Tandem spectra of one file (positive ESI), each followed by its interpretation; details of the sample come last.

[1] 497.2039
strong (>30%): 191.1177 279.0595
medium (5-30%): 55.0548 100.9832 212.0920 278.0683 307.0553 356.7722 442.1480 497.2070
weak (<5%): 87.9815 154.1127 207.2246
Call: Not annotated. RT = 7.6 min

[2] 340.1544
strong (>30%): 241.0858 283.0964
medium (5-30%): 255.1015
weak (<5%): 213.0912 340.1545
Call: Composition C20H22NO4+; not identified further. Estimated probability 1.00. RT = 7.7 min.
Fragment ions: m/z 340.1545 precursor | m/z 283.0964 C17H15O4+ (loss of C3H7N) | m/z 255.1015 C16H15O3+ (loss of C4H7NO) | m/z 241.0858 C15H13O3+ (loss of C5H9NO)

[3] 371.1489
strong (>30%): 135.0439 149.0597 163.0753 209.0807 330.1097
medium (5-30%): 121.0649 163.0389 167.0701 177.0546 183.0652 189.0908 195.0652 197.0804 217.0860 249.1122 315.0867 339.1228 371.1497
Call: Composition C21H23O6+; not identified further. Estimated probability 1.00. RT = 7.6 min.
Fragment ions: m/z 371.1497 precursor | m/z 339.1228 C20H19O5+ (loss of CH4O) | m/z 330.1097 C18H18O6+• | m/z 315.0867 C17H15O6+ (loss of C4H8) | m/z 249.1122 C14H17O4+ | m/z 217.0860 C13H13O3+ | m/z 209.0807 C11H13O4+ | m/z 197.0804 C10H13O4+ | m/z 195.0652 C10H11O4+ | m/z 189.0908 C12H13O2+ | m/z 183.0652 C9H11O4+ | m/z 177.0546 C10H9O3+ | m/z 167.0701 C9H11O3+ | m/z 163.0753 C10H11O2+ | m/z 163.0389 C9H7O3+ | m/z 149.0597 C9H9O2+ | m/z 135.0439 C8H7O2+ | m/z 121.0649 C8H9O+

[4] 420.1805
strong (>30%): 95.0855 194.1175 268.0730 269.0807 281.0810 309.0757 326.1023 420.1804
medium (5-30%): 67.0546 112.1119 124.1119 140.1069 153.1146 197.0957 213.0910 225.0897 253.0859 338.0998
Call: Composition C25H26NO5+; not identified further. Estimated probability 0.99. RT = 7.6 min.
Fragment ions: m/z 420.1804 precursor | m/z 326.1023 C18H16NO5+ (loss of C7H10) | m/z 309.0757 C18H13O5+ | m/z 281.0810 C17H13O4+ | m/z 269.0807 C16H13O4+ | m/z 268.0730 C16H12O4+• | m/z 253.0859 C16H13O3+ | m/z 213.0910 C14H13O2+ | m/z 197.0957 C14H13O+ | m/z 194.1175 C11H16NO2+ | m/z 140.1069 C8H14NO+ | m/z 124.1119 C8H14N+ | m/z 112.1119 C7H14N+ | m/z 95.0855 C7H11+ | m/z 67.0546 C5H7+

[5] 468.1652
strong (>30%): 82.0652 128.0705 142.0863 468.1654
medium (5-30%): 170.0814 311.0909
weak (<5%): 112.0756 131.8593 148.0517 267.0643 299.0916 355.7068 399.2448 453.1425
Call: Composition C25H26NO8+; not identified further. Estimated probability 1.00. RT = 7.9 min.
Fragment ions: m/z 468.1654 precursor | m/z 311.0909 C18H15O5+ | m/z 299.0916 C17H15O5+ | m/z 267.0643 C16H11O4+ | m/z 170.0814 C8H12NO3+ | m/z 142.0863 C7H12NO2+ | m/z 128.0705 C6H10NO2+ | m/z 112.0756 C6H10NO+ | m/z 82.0652 C5H8N+

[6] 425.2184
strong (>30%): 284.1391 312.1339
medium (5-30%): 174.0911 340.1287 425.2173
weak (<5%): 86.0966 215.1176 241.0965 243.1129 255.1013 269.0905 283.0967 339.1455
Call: [M+H]+ of C23H28N4O4; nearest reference COc1ccc2[nH]c3c(c2c1)CCN1C(=O)N(C(C)C(=O)NC2CCCC2)C(=O)C31C, or a close isomer. Belongs to Carboxylic acids and derivatives. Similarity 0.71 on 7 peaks. RT = 7.8 min.
Fragment ions: m/z 425.2173 precursor | m/z 339.1455 C18H19N4O3+ (loss of C5H10O) | m/z 312.1339 C17H18N3O3+ | m/z 284.1391 C16H18N3O2+ | m/z 241.0965 C14H13N2O2+ | m/z 215.1176 C13H15N2O+ | m/z 174.0911 C11H12NO+

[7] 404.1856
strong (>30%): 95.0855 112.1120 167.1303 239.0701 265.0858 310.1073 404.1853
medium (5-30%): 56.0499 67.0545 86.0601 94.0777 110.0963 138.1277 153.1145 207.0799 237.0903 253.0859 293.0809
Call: Formula only (level 4): ion C25H26NO4+; adduct uncertain. RT = 7.8 min.
Fragment ions: m/z 404.1853 precursor | m/z 310.1073 C18H16NO4+ (loss of C7H10) | m/z 293.0809 C18H13O4+ | m/z 265.0858 C17H13O3+ | m/z 253.0859 C16H13O3+ | m/z 239.0701 C15H11O3+ | m/z 237.0903 C16H13O2+ | m/z 207.0799 C15H11O+ | m/z 138.1277 C9H16N+ | m/z 112.1120 C7H14N+ | m/z 110.0963 C7H12N+ | m/z 95.0855 C7H11+ | m/z 86.0601 C4H8NO+ | m/z 67.0545 C5H7+ | m/z 56.0499 C3H6N+

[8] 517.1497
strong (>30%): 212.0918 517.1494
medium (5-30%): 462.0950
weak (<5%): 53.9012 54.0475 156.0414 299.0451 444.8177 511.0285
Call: Not annotated. RT = 7.7 min

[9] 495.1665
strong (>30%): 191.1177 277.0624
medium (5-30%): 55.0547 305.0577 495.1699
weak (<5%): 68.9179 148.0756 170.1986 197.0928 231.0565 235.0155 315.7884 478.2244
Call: [M+H]+ of C27H27ClN2O5; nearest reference c1ccc(=O)n2c1C1CC(CN(C(=O)Cc3c(C)c4cc(Cl)c(OCC(=C)C)cc4oc3=O)C1)C2, or a close isomer. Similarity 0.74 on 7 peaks. RT = 7.7 min.
Fragment ions: m/z 495.1699 precursor | m/z 305.0577 C16H14ClO4+ | m/z 277.0624 C15H14ClO3+ | m/z 235.0155 C12H8ClO3+ | m/z 231.0565 C14H12ClO+ | m/z 197.0928 C9H13N2O3+ | m/z 191.1177 C11H15N2O+ | m/z 148.0756 C9H10NO+

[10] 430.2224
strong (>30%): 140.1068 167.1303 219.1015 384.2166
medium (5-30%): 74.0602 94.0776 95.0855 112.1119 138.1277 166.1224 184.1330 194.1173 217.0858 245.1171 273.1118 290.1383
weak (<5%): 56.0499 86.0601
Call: [M+H]+ of C24H31NO6; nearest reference CCCc1cc(=O)oc2cc(C)cc(OC(C)C(=O)NCC3CCC(C(=O)O)CC3)c12, or a close isomer. Alternative with the same formula: CCCCc1cc(=O)oc2cc(OC(C)C(=O)NCC3CCC(C(=O)O)CC3)ccc12. (Phenylpropanoids and polyketides / Coumarins and derivatives). RT = 7.5 min.
Fragment ions: m/z 384.2166 C23H30NO4+ (loss of CH2O2) | m/z 290.1383 C16H20NO4+ | m/z 273.1118 C16H17O4+ | m/z 245.1171 C15H17O3+ | m/z 219.1015 C13H15O3+ | m/z 217.0858 C13H13O3+ | m/z 194.1173 C11H16NO2+ | m/z 184.1330 C10H18NO2+ | m/z 166.1224 C10H16NO+ | m/z 140.1068 C8H14NO+ | m/z 138.1277 C9H16N+ | m/z 112.1119 C7H14N+ | m/z 95.0855 C7H11+

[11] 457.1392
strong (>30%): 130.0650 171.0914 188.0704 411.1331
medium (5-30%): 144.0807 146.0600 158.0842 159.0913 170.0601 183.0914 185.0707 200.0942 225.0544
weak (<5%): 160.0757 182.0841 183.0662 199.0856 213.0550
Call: Level 3: C26H20N2O6 | [M+H]+ | O=C(COc1ccc2c(c1)oc(=O)c1ccccc12)NC(Cc1c[nH]c2ccccc12)C(=O)O or isomer. RT = 7.8 min.
Fragment ions: m/z 411.1331 C25H19N2O4+ (loss of CH2O2) | m/z 225.0544 C14H9O3+ | m/z 213.0550 C13H9O3+ | m/z 199.0856 C12H11N2O+ | m/z 188.0704 C11H10NO2+ | m/z 185.0707 C11H9N2O+ | m/z 183.0914 C12H11N2+ | m/z 171.0914 C11H11N2+ | m/z 170.0601 C11H8NO+ | m/z 160.0757 C10H10NO+ | m/z 159.0913 C10H11N2+ | m/z 158.0842 C10H10N2+• | m/z 146.0600 C9H8NO+ | m/z 144.0807 C10H10N+ | m/z 130.0650 C9H8N+

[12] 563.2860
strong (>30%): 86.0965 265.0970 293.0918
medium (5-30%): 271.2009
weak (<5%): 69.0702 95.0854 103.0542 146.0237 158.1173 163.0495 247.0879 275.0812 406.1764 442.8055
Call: Composition C31H39N4O6+; not identified further. Class: Carboxylic acids and derivatives. Estimated probability 0.99. RT = 7.5 min.
Fragment ions: m/z 293.0918 C17H13N2O3+ | m/z 271.2009 C14H27N2O3+ | m/z 265.0970 C16H13N2O2+ | m/z 158.1173 C8H16NO2+ | m/z 86.0965 C5H12N+

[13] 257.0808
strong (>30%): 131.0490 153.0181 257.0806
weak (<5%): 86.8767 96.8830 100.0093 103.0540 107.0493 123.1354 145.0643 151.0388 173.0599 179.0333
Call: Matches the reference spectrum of Pinocembrin. Formula C15H12O4, ion [M+H]+, structure O=C1CC(c2ccccc2)Oc2cc(O)cc(O)c21. Belongs to Flavonoids. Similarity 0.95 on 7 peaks. RT = 7.5 min.
Fragment ions: m/z 257.0806 precursor | m/z 179.0333 C9H7O4+ (piece *C1CC(=O)c2c(O)cc(O)cc2O1) | m/z 173.0599 C11H9O2+ (loss of C4H4O2) | m/z 153.0181 C7H5O4+ | m/z 151.0388 C8H7O3+ | m/z 131.0490 C9H7O+ | m/z 107.0493 C7H7O+ | m/z 103.0540 C8H7+

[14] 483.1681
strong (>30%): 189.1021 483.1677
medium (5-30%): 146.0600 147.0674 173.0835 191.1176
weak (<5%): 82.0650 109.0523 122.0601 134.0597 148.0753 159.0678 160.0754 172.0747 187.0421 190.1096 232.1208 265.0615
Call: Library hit: c1(CCCC)cc(=O)oc2cc(OCC(=O)N3CC4CC(C3)c3cccc(=O)n3C4)c(Cl)cc12; C26H27ClN2O5; [M+H]+. Compound class: Alkaloids and derivatives > Lupin alkaloids. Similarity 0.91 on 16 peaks. RT = 7.6 min.
Fragment ions: m/z 483.1677 precursor | m/z 191.1176 C11H15N2O+ (piece *N1CC2CC(C1)c1cccc(=O)n1C2) | m/z 189.1021 C11H13N2O+ (piece *N1CC2CC(C1)c1cccc(=O)n1C2) | m/z 173.0835 C8H14ClN2+ | m/z 172.0747 C11H10NO+ | m/z 160.0754 C10H10NO+ | m/z 159.0678 C7H12ClN2+ | m/z 148.0753 C9H10NO+ | m/z 147.0674 C6H12ClN2+ | m/z 146.0600 C9H8NO+ | m/z 134.0597 C8H8NO+ | m/z 122.0601 C7H8NO+ | m/z 109.0523 C3H10ClN2+

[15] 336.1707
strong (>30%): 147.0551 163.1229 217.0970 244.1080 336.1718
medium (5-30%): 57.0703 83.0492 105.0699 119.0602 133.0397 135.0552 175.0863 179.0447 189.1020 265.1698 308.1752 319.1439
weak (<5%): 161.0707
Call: Composition C20H22N3O2+; not identified further. Estimated probability 0.97. RT = 7.8 min.
Fragment ions: m/z 336.1718 precursor | m/z 319.1439 C20H19N2O2+ (loss of NH3) | m/z 308.1752 C19H22N3O+ (loss of CO) | m/z 265.1698 C18H21N2+ (loss of C2HNO2) | m/z 244.1080 C13H14N3O2+ (loss of C7H8) | m/z 217.0970 C12H13N2O2+ | m/z 189.1020 C11H13N2O+ | m/z 175.0863 C10H11N2O+ | m/z 163.1229 C10H15N2+ | m/z 161.0707 C9H9N2O+ | m/z 147.0551 C8H7N2O+ | m/z 135.0552 C7H7N2O+ | m/z 133.0397 C7H5N2O+ | m/z 119.0602 C7H7N2+ | m/z 105.0699 C8H9+ | m/z 83.0492 C5H7O+ | m/z 57.0703 C4H9+

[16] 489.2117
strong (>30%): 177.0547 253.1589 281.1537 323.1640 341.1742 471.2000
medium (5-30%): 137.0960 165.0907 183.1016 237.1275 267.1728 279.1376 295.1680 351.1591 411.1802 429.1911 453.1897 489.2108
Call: C26H32O9, [M+H]+, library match (level 2). SMILES CC12CCC(=O)C(C)(C)C1C(=O)C(=O)C1(C)C3C(=O)OC(C)(C(=O)OC)C(=O)C3(C)C(=C)CC21O. RT = 7.8 min.
Fragment ions: m/z 489.2108 precursor | m/z 471.2000 C26H31O8+ (loss of H2O) | m/z 453.1897 C26H29O7+ (loss of 2 H2O) | m/z 429.1911 C24H29O7+ (loss of C2H4O2) | m/z 411.1802 C24H27O6+ (loss of C2H6O3) | m/z 351.1591 C22H23O4+ | m/z 341.1742 C21H25O4+ | m/z 323.1640 C21H23O3+ | m/z 281.1537 C19H21O2+ | m/z 279.1376 C19H19O2+ | m/z 253.1589 C18H21O+ | m/z 237.1275 C17H17O+ | m/z 183.1016 C10H15O3+ | m/z 177.0547 C10H9O3+ | m/z 165.0907 C10H13O2+ | m/z 137.0960 C9H13O+

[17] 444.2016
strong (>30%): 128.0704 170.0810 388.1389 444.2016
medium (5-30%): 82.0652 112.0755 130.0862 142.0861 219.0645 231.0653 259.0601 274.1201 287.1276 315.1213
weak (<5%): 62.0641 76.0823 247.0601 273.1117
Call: [M+H]+ of C24H29NO7; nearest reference Cc1c(C)c2c(OCC(=O)N3CCC(C(=O)O)CC3)cc3c(c2oc1=O)CCC(C)(C)O3, or a close isomer. Class: Coumarins and derivatives. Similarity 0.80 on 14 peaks. RT = 7.5 min.
Fragment ions: m/z 444.2016 precursor | m/z 388.1389 C20H22NO7+ (loss of C4H8) | m/z 287.1276 C17H19O4+ | m/z 273.1117 C16H17O4+ | m/z 259.0601 C14H11O5+ | m/z 247.0601 C13H11O5+ | m/z 231.0653 C13H11O4+ | m/z 219.0645 C12H11O4+ | m/z 170.0810 C8H12NO3+ | m/z 142.0861 C7H12NO2+ | m/z 130.0862 C6H12NO2+ | m/z 128.0704 C6H10NO2+ | m/z 112.0755 C6H10NO+

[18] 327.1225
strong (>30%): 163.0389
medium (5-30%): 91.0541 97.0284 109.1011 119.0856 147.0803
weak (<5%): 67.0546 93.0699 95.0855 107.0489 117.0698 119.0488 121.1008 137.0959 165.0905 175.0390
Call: C19H18O5, seen as [M+H]+. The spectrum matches 7-[(E)-3-methyl-4-(4-methyl-5-oxo-2H-furan-2-yl)but-2-enoxy]chromen-2-one, CC(=CCOc1ccc2ccc(=O)oc2c1)CC1C=C(C)C(=O)O1 (MSI level 2). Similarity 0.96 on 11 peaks. RT = 7.6 min.
Fragment ions: m/z 175.0390 C10H7O3+ | m/z 163.0389 C9H7O3+ (piece *Oc1ccc2ccc(=O)oc2c1) | m/z 147.0803 C10H11O+ | m/z 137.0959 C9H13O+ | m/z 121.1008 C9H13+ | m/z 119.0856 C9H11+ | m/z 109.1011 C8H13+ | m/z 97.0284 C5H5O2+ (piece *C1C=C(C)C(=O)O1) | m/z 95.0855 C7H11+ | m/z 93.0699 C7H9+ | m/z 91.0541 C7H7+

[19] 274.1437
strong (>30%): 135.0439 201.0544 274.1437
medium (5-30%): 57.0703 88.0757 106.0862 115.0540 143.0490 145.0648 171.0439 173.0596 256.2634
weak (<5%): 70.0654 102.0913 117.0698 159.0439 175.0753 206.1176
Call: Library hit: Piperlonguminine; C16H19NO3; [M+H]+; N(CC(C)C)C(=O)C=CC=Cc1ccc2c(c1)OCO2. A positional isomer or stereoisomer could give the same spectrum. Compound class: Benzodioxoles. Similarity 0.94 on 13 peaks. RT = 7.9 min.
Fragment ions: m/z 274.1437 precursor | m/z 206.1176 C12H16NO2+ (loss of C4H4O) | m/z 201.0544 C12H9O3+ (piece *C(=O)C=CC=Cc1ccc2c(c1)OCO2) | m/z 175.0753 C11H11O2+ (piece *C=CC=Cc1ccc2c(c1)OCO2) | m/z 173.0596 C11H9O2+ (piece *C=CC=Cc1ccc2c(c1)OCO2) | m/z 171.0439 C11H7O2+ | m/z 159.0439 C10H7O2+ | m/z 145.0648 C10H9O+ | m/z 143.0490 C10H7O+ | m/z 135.0439 C8H7O2+ | m/z 117.0698 C9H9+ | m/z 115.0540 C9H7+ | m/z 57.0703 C4H9+ (piece *CC(C)C)

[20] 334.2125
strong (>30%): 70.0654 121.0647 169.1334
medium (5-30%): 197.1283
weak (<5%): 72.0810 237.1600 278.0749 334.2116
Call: Likely formula C18H27N3O3 ([M+H]+, ion C18H28N3O3+). Class: Carboxylic acids and derivatives. Estimated probability 0.99. RT = 7.7 min.
Chance of each structure for C18H27N3O3 [M+H]+: COc1ccccc1CNC(=O)C(NC(=O)C1CCCN1)C(C)C (in silico): 15% | not listed: 85%
Fragment ions: m/z 334.2116 precursor | m/z 197.1283 C10H17N2O2+ | m/z 169.1334 C9H17N2O+ | m/z 121.0647 C8H9O+ | m/z 70.0654 C4H8N+

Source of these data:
Instrument: Q Exactive
Preparation in this study: Natural product library mixture, with and without UV exposure, analysed by LC-MS on a Q Exactive.
Material: natural products mixture
Treatment: no UV (control)
Project: NIH Natural products mixture exposed to UV light
Keywords: Natural Products
